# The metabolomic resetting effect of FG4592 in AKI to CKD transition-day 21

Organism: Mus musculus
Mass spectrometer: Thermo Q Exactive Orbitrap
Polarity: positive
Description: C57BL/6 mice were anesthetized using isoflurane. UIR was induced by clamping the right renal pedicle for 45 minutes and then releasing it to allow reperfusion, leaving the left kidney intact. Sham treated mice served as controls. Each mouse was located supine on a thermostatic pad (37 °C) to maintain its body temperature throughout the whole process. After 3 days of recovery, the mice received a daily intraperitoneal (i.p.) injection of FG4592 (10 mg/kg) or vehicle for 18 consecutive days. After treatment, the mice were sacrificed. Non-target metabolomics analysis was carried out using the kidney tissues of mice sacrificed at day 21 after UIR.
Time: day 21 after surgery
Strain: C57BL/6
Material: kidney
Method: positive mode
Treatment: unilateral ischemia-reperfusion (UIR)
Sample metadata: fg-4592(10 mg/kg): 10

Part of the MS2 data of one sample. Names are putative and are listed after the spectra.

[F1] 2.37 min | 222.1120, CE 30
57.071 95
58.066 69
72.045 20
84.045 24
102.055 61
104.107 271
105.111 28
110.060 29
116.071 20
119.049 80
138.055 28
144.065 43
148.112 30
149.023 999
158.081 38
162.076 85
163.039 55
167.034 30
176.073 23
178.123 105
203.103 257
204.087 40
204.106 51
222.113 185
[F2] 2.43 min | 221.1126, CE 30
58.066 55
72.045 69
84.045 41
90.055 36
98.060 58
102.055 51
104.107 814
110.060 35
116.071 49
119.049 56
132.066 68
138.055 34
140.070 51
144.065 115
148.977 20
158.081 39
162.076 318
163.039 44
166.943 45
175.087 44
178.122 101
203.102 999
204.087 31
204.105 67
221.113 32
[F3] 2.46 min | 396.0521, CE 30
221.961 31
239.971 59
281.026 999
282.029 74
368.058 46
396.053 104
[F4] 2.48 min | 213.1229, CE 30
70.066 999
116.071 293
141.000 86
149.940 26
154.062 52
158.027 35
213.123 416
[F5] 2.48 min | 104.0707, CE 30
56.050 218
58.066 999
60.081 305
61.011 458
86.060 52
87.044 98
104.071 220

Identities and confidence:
F1 (222.1120): The ion is C12H16NO3+. Another ion of the same compound would help confirm this.
Fragment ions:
m/z 57.071 C4H9+
m/z 58.066 C3H8N+
m/z 102.055 C4H8NO2+
m/z 119.049 C8H7O+
m/z 144.065 C6H10NO3+ (C6H6 lost)
m/z 149.023 C8H5O3+ (C4H11N lost)
m/z 163.039 C9H7O3+ (C3H9N lost)
m/z 178.123 C11H16NO+ (CO2 lost)
m/z 222.113 C12H16NO3+ precursor
F2 (221.1126): Ion C8H17N2O5+, likely [M+H]+ of C8H16N2O5; structure open.
Structure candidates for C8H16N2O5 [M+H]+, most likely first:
0.08 5-amino-2-(2,3-dihydroxypropylamino)-5-oxopentanoic acid, NC(=O)CCC(NCC(O)CO)C(=O)O
0.06 CC(NC(CCC(N)=O)C(=O)O)C(O)O
0.86 other
Fragment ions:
m/z 58.066 C3H8N+
m/z 72.045 C3H6NO+
m/z 84.045 C4H6NO+
m/z 98.060 C5H8NO+
m/z 102.055 C4H8NO2+
m/z 104.107 C5H14NO+
m/z 116.071 C5H10NO2+
m/z 132.066 C5H10NO3+ (C3H7NO2 lost)
m/z 140.070 C7H10NO2+ (CH7NO3 lost)
m/z 144.065 C6H10NO3+ (C2H7NO2 lost)
m/z 162.076 C6H12NO4+ (C2H5NO lost)
m/z 203.102 C8H15N2O4+ (H2O lost)
m/z 221.113 C8H17N2O5+ precursor
F3 (396.0521): No confident match or formula.
F4 (213.1229): Ion C10H17N2O3+, likely [M+H]+ of C10H16N2O3; structure open. Likely class: Carboxylic acids and derivatives.
Structure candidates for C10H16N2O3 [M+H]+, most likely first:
0.24 Pro-Pro, O=C(O)C1CCCN1C(=O)C1CCCN1
0.06 1-(2-aminopent-4-enoyl)pyrrolidine-2-carboxylic acid, C=CCC(N)C(=O)N1CCCC1C(=O)O
0.70 other
Fragment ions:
m/z 70.066 C4H8N+
m/z 116.071 C5H10NO2+ (C5H7NO lost)
m/z 213.123 C10H17N2O3+ precursor
F5 (104.0707): Ion C4H10NO2+, likely [M+H]+ of C4H9NO2; structure open.
Structure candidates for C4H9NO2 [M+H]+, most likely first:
0.10 2-aminobutyric acid, CCC(N)C(=O)O
0.03 N-Ethylglycine, CCNCC(=O)O
0.03 Dimethylglycine, CN(C)CC(=O)O
0.84 other
Fragment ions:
m/z 56.050 C3H6N+ (CH4O2 lost)
m/z 58.066 C3H8N+ (CH2O2 lost)
m/z 60.081 C3H10N+ (CO2 lost)
m/z 86.060 C4H8NO+ (H2O lost)
m/z 87.044 C4H7O2+ (NH3 lost)
m/z 104.071 C4H10NO2+ precursor
